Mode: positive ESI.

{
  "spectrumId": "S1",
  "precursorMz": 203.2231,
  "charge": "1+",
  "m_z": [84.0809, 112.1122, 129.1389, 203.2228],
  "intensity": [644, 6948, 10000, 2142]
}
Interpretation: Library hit: Spermine; C10H26N4; [M+H]+; NCCCNCCCCNCCCN. Class: Organic nitrogen compounds / Organonitrogen compounds. Eluted at 154 s. Energy setting: 32.
Fragment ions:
- 84.0809 = C5H10N+
- 129.1389 = C7H17N2+ (*CCCCNCCCN)
- 203.2228 = C10H27N4+ precursor

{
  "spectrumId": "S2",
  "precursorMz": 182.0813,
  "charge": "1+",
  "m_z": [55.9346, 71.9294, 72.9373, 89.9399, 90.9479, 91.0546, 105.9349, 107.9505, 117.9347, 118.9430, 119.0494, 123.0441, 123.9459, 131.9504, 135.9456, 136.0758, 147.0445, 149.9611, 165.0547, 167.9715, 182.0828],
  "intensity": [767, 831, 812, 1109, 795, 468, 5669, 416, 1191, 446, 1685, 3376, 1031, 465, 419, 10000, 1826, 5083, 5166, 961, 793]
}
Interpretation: Best structure, with high confidence: Tyrosine, NC(Cc1ccc(O)cc1)C(=O)O (C9H11NO3, [M+H]+). Likely class: Carboxylic acids and derivatives. (p = 0.99). Eluted at 154 s. Energy setting: 32.
Fragment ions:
- 91.0546 = C7H7+ benzyl/tropylium
- 119.0494 = C8H7O+
- 123.0441 = C7H7O2+
- 136.0758 = C8H10NO+ tyrosine immonium
- 147.0445 = C9H7O2+
- 165.0547 = C9H9O3+
- 182.0828 = C9H12NO3+ precursor
Possible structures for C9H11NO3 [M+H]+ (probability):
- Tyrosine, NC(Cc1ccc(O)cc1)C(=O)O 0.99
- something else 0.01

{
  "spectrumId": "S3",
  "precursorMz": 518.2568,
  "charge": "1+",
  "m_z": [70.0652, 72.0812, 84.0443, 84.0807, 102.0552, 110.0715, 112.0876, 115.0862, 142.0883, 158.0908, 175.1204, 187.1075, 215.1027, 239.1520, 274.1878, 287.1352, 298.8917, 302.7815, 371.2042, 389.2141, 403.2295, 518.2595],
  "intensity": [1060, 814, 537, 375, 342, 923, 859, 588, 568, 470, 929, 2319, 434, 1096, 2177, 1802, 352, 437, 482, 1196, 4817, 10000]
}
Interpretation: Ion C20H36N7O9+, likely [M+H]+ of C20H35N7O9; structure open. Likely class: Polypeptides. (p = 0.98). Eluted at 159 s. Energy setting: 32.
Fragment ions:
- 70.0652 = C4H8N+
- 72.0812 = C4H10N+
- 84.0443 = C4H6NO+
- 84.0807 = C5H10N+
- 102.0552 = C4H8NO2+
- 110.0715 = C5H8N3+
- 112.0876 = C5H10N3+
- 115.0862 = C5H11N2O+
- 187.1075 = C8H15N2O3+
- 215.1027 = C9H15N2O4+
- 239.1520 = C13H21NO3+•
- 274.1878 = C11H24N5O3+
- 287.1352 = C11H19N4O5+
- 389.2141 = C15H29N6O6+
- 403.2295 = C16H31N6O6+
- 518.2595 = C20H36N7O9+ precursor
Possible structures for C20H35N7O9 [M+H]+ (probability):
- CC(C)C(NC(=O)C(N)CC(=O)O)C(=O)NC(CCCNC(=N)N)C(=O)NC(CCC(=O)O)C(=O)O (in silico) 0.15
- something else 0.85

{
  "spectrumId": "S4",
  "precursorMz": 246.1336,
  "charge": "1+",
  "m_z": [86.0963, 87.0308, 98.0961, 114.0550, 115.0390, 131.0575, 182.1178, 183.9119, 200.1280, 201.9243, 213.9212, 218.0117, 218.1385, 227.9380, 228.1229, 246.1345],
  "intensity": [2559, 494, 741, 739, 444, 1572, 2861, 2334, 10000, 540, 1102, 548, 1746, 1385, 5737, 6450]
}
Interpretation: The ion is C11H20NO5+. Likely class: Carboxylic acids and derivatives. (p = 1.00). Eluted at 151 s. Energy setting: 32.
Fragment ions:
- 86.0963 = C5H12N+
- 98.0961 = C6H12N+
- 114.0550 = C5H8NO2+
- 115.0390 = C5H7O3+
- 182.1178 = C10H16NO2+
- 200.1280 = C10H18NO3+
- 218.1385 = C10H20NO4+
- 228.1229 = C11H18NO4+
- 246.1345 = C11H20NO5+ precursor

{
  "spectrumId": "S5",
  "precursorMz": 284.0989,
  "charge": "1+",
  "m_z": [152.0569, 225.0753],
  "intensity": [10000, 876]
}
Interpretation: Best ion formula, uncertain: C10H14N5O5+. (p = 0.78). Eluted at 169 s. Energy setting: 32.
Fragment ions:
- 152.0569 = C5H6N5O+
Possible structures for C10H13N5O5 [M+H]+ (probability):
- Guanosine, Nc1nc2c(ncn2C2OC(CO)C(O)C2O)c(=O)[nH]1 0.16
- Crotonoside, Nc1nc(O)nc2c1ncn2C1OC(CO)C(O)C1O 0.04
- something else 0.80

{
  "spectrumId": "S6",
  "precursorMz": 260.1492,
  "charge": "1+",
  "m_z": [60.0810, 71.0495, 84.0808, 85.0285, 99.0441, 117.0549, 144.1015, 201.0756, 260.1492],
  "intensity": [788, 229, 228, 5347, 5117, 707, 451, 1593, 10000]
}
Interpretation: [M+H]+ of CAR 5:1;O, C12H21NO5 (rule-based lipid annotation). Eluted at 153 s. Energy setting: 32.
Fragment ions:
- 60.0810 = C3H10N+
- 71.0495 = C4H7O+
- 84.0808 = C5H10N+
- 85.0285 = C4H5O2+
- 99.0441 = C5H7O2+
- 117.0549 = C5H9O3+
- 144.1015 = C7H14NO2+
- 201.0756 = C9H13O5+
- 260.1492 = C12H22NO5+ precursor

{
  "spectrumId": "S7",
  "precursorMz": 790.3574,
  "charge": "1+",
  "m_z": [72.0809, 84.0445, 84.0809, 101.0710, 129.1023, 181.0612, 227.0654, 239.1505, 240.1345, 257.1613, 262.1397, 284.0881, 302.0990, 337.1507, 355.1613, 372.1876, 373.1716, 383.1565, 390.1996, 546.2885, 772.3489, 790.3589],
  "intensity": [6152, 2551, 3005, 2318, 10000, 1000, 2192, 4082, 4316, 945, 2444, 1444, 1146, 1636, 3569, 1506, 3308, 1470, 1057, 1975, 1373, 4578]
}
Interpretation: Ion C31H52N9O15+, likely [M+H]+ of C31H51N9O15; structure open. (p = 0.94). Eluted at 162 s. Energy setting: 32.
Fragment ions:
- 72.0809 = C4H10N+
- 84.0445 = C4H6NO+
- 84.0809 = C5H10N+
- 101.0710 = C4H9N2O+
- 129.1023 = C6H13N2O+
- 181.0612 = C8H9N2O3+
- 227.0654 = C7H9N5O4+•
- 239.1505 = C11H19N4O2+
- 240.1345 = C11H18N3O3+
- 257.1613 = C11H21N4O3+
- 262.1397 = C10H20N3O5+
- 284.0881 = C11H14N3O6+
- 772.3489 = C31H50N9O14+
- 790.3589 = C31H52N9O15+ precursor

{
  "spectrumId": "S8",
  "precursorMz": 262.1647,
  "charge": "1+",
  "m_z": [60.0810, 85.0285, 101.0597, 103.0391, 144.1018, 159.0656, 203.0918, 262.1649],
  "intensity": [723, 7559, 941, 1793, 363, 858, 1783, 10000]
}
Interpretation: CAR 5:0;O, C12H23NO5, [M+H]+; acylcarnitine by its class-specific fragments. Eluted at 158 s. Energy setting: 32.
Fragment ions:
- 60.0810 = C3H10N+
- 85.0285 = C4H5O2+
- 101.0597 = C5H9O2+
- 103.0391 = C4H7O3+
- 144.1018 = C7H14NO2+
- 159.0656 = C7H11O4+
- 203.0918 = C9H15O5+
- 262.1649 = C12H24NO5+ precursor

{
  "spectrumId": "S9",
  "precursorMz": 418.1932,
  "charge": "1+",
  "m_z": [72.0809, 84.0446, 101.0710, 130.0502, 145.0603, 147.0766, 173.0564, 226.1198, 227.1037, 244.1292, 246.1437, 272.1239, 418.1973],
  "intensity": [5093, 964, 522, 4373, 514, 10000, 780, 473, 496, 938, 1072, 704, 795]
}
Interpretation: Ion C16H28N5O8+, likely [M+H]+ of C16H27N5O8; structure open. (p = 1.00). Eluted at 148 s. Energy setting: 32.
Fragment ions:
- 72.0809 = C4H10N+
- 84.0446 = C4H6NO+
- 101.0710 = C4H9N2O+
- 130.0502 = C5H8NO3+
- 145.0603 = C5H9N2O3+
- 147.0766 = C5H11N2O3+
- 173.0564 = C6H9N2O4+
- 227.1037 = C10H15N2O4+
- 244.1292 = C10H18N3O4+
- 272.1239 = C11H18N3O5+
- 418.1973 = C16H28N5O8+ precursor
Possible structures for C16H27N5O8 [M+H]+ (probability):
- CC(C)C(NC(=O)CNC(=O)C(N)CC(=O)O)C(=O)NC(CCC(N)=O)C(=O)O (in silico) 0.07
- CC(C)C(NC(=O)C(CC(=O)O)NC(=O)CN)C(=O)NC(CCC(N)=O)C(=O)O (in silico) 0.06
- something else 0.87

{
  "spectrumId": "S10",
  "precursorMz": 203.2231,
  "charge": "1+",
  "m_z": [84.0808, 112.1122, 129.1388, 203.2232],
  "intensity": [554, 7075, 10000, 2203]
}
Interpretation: Neutral formula C10H26N4 ([M+H]+); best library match Spermine, SMILES NCCCNCCCCNCCCN. Belongs to Organic nitrogen compounds / Organonitrogen compounds. Eluted at 149 s. Energy setting: 32.
Fragment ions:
- 84.0808 = C5H10N+
- 129.1388 = C7H17N2+ (*CCCCNCCCN)
- 203.2232 = C10H27N4+ precursor

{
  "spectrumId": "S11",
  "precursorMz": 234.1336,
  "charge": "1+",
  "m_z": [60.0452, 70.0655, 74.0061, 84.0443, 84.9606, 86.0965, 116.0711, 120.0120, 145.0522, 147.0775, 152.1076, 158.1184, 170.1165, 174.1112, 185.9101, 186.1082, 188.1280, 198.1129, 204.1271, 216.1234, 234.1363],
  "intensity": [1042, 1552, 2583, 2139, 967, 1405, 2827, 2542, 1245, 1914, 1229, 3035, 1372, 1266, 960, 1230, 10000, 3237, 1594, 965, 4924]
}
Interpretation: Ion C10H20NO5+, likely [M+H]+ of C10H19NO5; structure open. Likely class: Carboxylic acids and derivatives. (p = 0.94). Eluted at 152 s. Energy setting: 32.
Fragment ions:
- 60.0452 = C2H6NO+
- 70.0655 = C4H8N+
- 84.0443 = C4H6NO+
- 86.0965 = C5H12N+
- 116.0711 = C5H10NO2+
- 152.1076 = C9H14NO+
- 158.1184 = C8H16NO2+
- 188.1280 = C9H18NO3+
- 198.1129 = C10H16NO3+
- 216.1234 = C10H18NO4+
- 234.1363 = C10H20NO5+ precursor
Possible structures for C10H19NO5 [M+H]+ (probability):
- O=C(O)CCC(NCCCCCO)C(=O)O (in silico) 0.10
- CC(C)CC(NC(C(=O)O)C(C)O)C(=O)O 0.06
- something else 0.84

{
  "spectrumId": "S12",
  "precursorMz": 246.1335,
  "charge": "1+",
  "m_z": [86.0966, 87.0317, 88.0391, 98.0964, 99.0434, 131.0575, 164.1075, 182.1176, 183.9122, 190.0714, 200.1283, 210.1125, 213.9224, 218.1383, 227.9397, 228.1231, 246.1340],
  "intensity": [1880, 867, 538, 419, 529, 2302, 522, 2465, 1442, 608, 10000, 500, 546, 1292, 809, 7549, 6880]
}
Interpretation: The ion is C11H20NO5+. Likely class: Carboxylic acids and derivatives. (p = 1.00). Eluted at 164 s. Energy setting: 32.
Fragment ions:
- 86.0966 = C5H12N+
- 88.0391 = C3H6NO2+
- 98.0964 = C6H12N+
- 99.0434 = C5H7O2+
- 164.1075 = C10H14NO+
- 182.1176 = C10H16NO2+
- 190.0714 = C7H12NO5+
- 200.1283 = C10H18NO3+
- 210.1125 = C11H16NO3+
- 218.1383 = C10H20NO4+
- 228.1231 = C11H18NO4+
- 246.1340 = C11H20NO5+ precursor

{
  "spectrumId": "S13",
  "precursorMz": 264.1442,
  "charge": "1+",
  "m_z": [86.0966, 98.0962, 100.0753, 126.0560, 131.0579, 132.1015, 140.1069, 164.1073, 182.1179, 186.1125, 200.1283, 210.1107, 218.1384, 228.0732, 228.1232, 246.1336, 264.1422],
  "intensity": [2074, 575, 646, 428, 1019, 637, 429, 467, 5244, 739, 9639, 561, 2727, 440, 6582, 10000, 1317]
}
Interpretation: Level 3: related to the [M+H]+ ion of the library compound, CC(C)CC(NC(C=O)C(O)C(O)C(O)CO)C(=O)O, with -CH2O (-30.0106 Da). Ion C11H22NO6+, neutral C11H21NO6. The formula is firmer than the structure. Eluted at 157 s. Energy setting: 32.
Fragment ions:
- 86.0966 = C5H12N+
- 98.0962 = C6H12N+
- 126.0560 = C6H8NO2+
- 132.1015 = C6H14NO2+
- 140.1069 = C8H14NO+
- 164.1073 = C10H14NO+
- 182.1179 = C10H16NO2+
- 186.1125 = C9H16NO3+
- 200.1283 = C10H18NO3+
- 218.1384 = C10H20NO4+
- 228.1232 = C11H18NO4+
- 246.1336 = C11H20NO5+
- 264.1422 = C11H22NO6+ precursor

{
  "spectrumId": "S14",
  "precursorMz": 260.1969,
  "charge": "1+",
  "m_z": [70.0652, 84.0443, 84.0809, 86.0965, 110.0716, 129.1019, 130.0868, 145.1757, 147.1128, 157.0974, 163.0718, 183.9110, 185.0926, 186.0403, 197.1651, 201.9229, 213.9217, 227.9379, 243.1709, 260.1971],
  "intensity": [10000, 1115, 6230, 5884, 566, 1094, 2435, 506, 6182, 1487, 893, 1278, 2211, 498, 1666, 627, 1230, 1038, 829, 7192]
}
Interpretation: Ion C12H26N3O3+, likely [M+H]+ of C12H25N3O3; structure open. Likely class: Carboxylic acids and derivatives. (p = 0.92). Eluted at 148 s. Energy setting: 32.
Fragment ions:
- 70.0652 = C4H8N+
- 84.0443 = C4H6NO+
- 84.0809 = C5H10N+
- 86.0965 = C5H12N+
- 110.0716 = C5H8N3+
- 129.1019 = C6H13N2O+
- 130.0868 = C6H12NO2+
- 147.1128 = C6H15N2O2+
- 157.0974 = C7H13N2O2+
- 197.1651 = C11H21N2O+
- 243.1709 = C12H23N2O3+
- 260.1971 = C12H26N3O3+ precursor

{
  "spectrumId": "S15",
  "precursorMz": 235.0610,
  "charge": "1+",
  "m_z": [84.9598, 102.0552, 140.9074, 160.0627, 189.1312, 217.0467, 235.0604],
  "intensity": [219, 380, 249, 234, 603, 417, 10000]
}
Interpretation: No annotation. Eluted at 148 s. Energy setting: 32.

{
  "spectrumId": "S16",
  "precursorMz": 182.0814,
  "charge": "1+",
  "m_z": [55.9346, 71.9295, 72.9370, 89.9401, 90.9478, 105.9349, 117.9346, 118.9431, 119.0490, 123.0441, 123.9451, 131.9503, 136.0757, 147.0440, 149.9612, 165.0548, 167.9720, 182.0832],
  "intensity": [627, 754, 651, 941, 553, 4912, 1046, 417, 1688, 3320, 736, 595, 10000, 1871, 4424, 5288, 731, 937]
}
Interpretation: Best structure, with high confidence: Tyrosine, NC(Cc1ccc(O)cc1)C(=O)O (C9H11NO3, [M+H]+). Likely class: Carboxylic acids and derivatives. (p = 0.99). Eluted at 149 s. Energy setting: 32.
Fragment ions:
- 119.0490 = C8H7O+
- 123.0441 = C7H7O2+
- 136.0757 = C8H10NO+ tyrosine immonium
- 147.0440 = C9H7O2+
- 165.0548 = C9H9O3+
- 182.0832 = C9H12NO3+ precursor
Possible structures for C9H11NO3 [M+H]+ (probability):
- Tyrosine, NC(Cc1ccc(O)cc1)C(=O)O 0.99
- something else 0.01

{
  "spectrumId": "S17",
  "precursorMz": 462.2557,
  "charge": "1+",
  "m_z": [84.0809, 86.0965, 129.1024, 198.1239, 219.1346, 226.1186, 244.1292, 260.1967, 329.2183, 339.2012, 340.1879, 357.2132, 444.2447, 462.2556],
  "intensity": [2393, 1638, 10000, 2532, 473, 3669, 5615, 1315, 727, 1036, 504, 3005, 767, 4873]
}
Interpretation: Ion C19H36N5O8+, likely [M+H]+ of C19H35N5O8; structure open. Likely class: Polypeptides. (p = 1.00). Eluted at 154 s. Energy setting: 32.
Fragment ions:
- 84.0809 = C5H10N+
- 86.0965 = C5H12N+
- 129.1024 = C6H13N2O+
- 198.1239 = C9H16N3O2+
- 219.1346 = C9H19N2O4+
- 226.1186 = C10H16N3O3+
- 244.1292 = C10H18N3O4+
- 260.1967 = C12H26N3O3+
- 329.2183 = C15H29N4O4+
- 339.2012 = C15H31O8+
- 340.1879 = C16H26N3O5+
- 357.2132 = C16H29N4O5+
- 444.2447 = C19H34N5O7+
- 462.2556 = C19H36N5O8+ precursor
Possible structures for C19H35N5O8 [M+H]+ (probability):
- CCC(C)C(NC(=O)C(CCCCN)NC(=O)C(N)CC(=O)O)C(=O)NC(CO)C(=O)O (in silico) 0.15
- CC(C)CC(NC(=O)C(CCCCN)NC(=O)C(N)CC(=O)O)C(=O)NC(CO)C(=O)O (in silico) 0.03
- something else 0.82

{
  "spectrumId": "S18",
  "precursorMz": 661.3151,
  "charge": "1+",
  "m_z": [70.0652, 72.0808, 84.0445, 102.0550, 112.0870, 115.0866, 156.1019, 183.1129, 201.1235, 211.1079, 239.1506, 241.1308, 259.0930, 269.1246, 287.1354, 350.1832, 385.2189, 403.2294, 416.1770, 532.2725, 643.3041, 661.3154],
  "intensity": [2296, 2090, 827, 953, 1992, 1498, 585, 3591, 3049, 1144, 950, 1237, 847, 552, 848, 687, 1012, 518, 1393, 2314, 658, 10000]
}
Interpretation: Ion C26H45N8O12+, likely [M+H]+ of C26H44N8O12; structure open. (p = 0.99). Eluted at 157 s. Energy setting: 32.
Fragment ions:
- 70.0652 = C4H8N+
- 72.0808 = C4H10N+
- 84.0445 = C4H6NO+
- 102.0550 = C4H8NO2+
- 112.0870 = C5H10N3+
- 115.0866 = C5H11N2O+
- 156.1019 = C8H14NO2+
- 183.1129 = C9H15N2O2+
- 201.1235 = C9H17N2O3+
- 211.1079 = C10H15N2O3+
- 239.1506 = C11H19N4O2+
- 241.1308 = C12H19NO4+•
- 259.0930 = C10H15N2O6+
- 269.1246 = C11H17N4O4+
- 287.1354 = C11H19N4O5+
- 350.1832 = C16H24N5O4+
- 532.2725 = C21H38N7O9+
- 643.3041 = C26H43N8O11+
- 661.3154 = C26H45N8O12+ precursor

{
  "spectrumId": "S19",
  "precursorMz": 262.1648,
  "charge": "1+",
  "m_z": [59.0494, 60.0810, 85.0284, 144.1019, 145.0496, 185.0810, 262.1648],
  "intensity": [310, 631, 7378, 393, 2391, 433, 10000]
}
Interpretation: Level 3: CAR 5:0;O | C12H23NO5 | [M+H]+. Eluted at 169 s. Energy setting: 32.
Fragment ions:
- 59.0494 = C3H7O+
- 60.0810 = C3H10N+
- 85.0284 = C4H5O2+
- 144.1019 = C7H14NO2+
- 145.0496 = C6H9O4+
- 185.0810 = C9H13O4+
- 262.1648 = C12H24NO5+ precursor

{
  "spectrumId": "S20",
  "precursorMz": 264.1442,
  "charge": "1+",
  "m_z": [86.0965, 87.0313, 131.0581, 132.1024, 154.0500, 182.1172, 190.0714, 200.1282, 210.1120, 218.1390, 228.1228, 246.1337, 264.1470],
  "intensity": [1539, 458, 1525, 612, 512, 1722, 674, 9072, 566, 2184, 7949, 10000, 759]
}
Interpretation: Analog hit: a known compound | CC(C)CC(NC(C=O)C(O)C(O)C(O)CO)C(=O)O | [M+H]+ | delta -30.0106 | -CH2O. Likely C11H21NO6, observed as [M+H]+. Treat the relationship as a lead only. Eluted at 165 s. Energy setting: 32.
Fragment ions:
- 86.0965 = C5H12N+
- 132.1024 = C6H14NO2+
- 182.1172 = C10H16NO2+
- 190.0714 = C7H12NO5+
- 200.1282 = C10H18NO3+
- 210.1120 = C11H16NO3+
- 218.1390 = C10H20NO4+
- 228.1228 = C11H18NO4+
- 246.1337 = C11H20NO5+
- 264.1470 = C11H22NO6+ precursor

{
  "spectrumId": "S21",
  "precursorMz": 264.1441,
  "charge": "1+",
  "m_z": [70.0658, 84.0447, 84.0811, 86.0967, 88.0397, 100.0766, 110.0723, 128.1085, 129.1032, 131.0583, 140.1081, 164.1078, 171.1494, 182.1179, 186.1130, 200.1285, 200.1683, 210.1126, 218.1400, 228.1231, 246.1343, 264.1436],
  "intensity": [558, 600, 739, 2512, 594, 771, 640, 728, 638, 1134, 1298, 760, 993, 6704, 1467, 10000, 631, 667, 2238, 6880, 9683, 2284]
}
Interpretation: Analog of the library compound (CC(C)CC(NC(C=O)C(O)C(O)C(O)CO)C(=O)O); mass difference -30.0106, -CH2O. Likely C11H21NO6, observed as [M+H]+. The formula is firmer than the structure. Eluted at 148 s. Energy setting: 32.
Fragment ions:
- 84.0447 = C4H6NO+
- 86.0967 = C5H12N+
- 88.0397 = C3H6NO2+
- 140.1081 = C8H14NO+
- 164.1078 = C10H14NO+
- 182.1179 = C10H16NO2+
- 186.1130 = C9H16NO3+
- 200.1285 = C10H18NO3+
- 210.1126 = C11H16NO3+
- 228.1231 = C11H18NO4+
- 246.1343 = C11H20NO5+
- 264.1436 = C11H22NO6+ precursor

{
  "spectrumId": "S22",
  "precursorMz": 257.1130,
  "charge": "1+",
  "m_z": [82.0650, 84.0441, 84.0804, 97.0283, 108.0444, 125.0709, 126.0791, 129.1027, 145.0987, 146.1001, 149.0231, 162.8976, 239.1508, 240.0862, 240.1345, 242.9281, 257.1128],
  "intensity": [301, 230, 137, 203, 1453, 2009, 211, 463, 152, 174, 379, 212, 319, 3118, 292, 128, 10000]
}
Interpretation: The ion is C11H17N2O5+. (p = 1.00). Eluted at 167 s. Energy setting: 32.
Fragment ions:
- 82.0650 = C5H8N+
- 84.0441 = C4H6NO+
- 84.0804 = C5H10N+
- 97.0283 = C5H5O2+
- 108.0444 = C6H6NO+
- 125.0709 = C6H9N2O+
- 129.1027 = C6H13N2O+
- 149.0231 = C8H5O3+
- 240.0862 = C11H14NO5+
- 257.1128 = C11H17N2O5+ precursor

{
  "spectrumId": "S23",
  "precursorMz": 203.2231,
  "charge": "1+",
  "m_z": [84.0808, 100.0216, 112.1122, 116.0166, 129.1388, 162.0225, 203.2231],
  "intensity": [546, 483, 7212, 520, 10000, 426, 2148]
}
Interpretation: [M+H]+, C10H26N4, NCCCNCCCCNCCCN, Spermine [level 2]. Class: Organonitrogen compounds. Eluted at 165 s. Energy setting: 32.
Fragment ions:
- 84.0808 = C5H10N+
- 129.1388 = C7H17N2+ (*CCCCNCCCN)
- 203.2231 = C10H27N4+ precursor

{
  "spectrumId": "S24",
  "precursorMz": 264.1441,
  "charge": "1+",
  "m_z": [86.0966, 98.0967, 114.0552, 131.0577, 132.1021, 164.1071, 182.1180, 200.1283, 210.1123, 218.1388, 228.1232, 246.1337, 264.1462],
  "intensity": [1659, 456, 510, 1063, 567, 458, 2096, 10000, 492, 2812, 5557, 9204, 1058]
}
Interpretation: Level 3: related to the [M+H]+ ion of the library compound, CC(C)CC(NC(C=O)C(O)C(O)C(O)CO)C(=O)O, with -CH2O (-30.0106 Da). Ion C11H22NO6+, neutral C11H21NO6. The scaffold is a hypothesis. Eluted at 152 s. Energy setting: 32.
Fragment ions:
- 86.0966 = C5H12N+
- 98.0967 = C6H12N+
- 114.0552 = C5H8NO2+
- 132.1021 = C6H14NO2+
- 164.1071 = C10H14NO+
- 182.1180 = C10H16NO2+
- 200.1283 = C10H18NO3+
- 210.1123 = C11H16NO3+
- 218.1388 = C10H20NO4+
- 228.1232 = C11H18NO4+
- 246.1337 = C11H20NO5+
- 264.1462 = C11H22NO6+ precursor

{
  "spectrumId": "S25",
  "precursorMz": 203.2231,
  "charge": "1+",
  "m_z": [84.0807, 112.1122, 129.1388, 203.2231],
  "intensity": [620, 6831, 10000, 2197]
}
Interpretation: Neutral formula C10H26N4 ([M+H]+); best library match Spermine, SMILES NCCCNCCCCNCCCN. (Organic nitrogen compounds / Organonitrogen compounds). Eluted at 159 s. Energy setting: 32.
Fragment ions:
- 84.0807 = C5H10N+
- 129.1388 = C7H17N2+ (*CCCCNCCCN)
- 203.2231 = C10H27N4+ precursor

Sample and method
Mass spectrometer: Thermo Q Exactive HF-X Orbitrap
Study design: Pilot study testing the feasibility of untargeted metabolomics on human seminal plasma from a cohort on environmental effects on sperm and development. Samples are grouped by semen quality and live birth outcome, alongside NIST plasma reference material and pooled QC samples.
Run type: pooled QC
Run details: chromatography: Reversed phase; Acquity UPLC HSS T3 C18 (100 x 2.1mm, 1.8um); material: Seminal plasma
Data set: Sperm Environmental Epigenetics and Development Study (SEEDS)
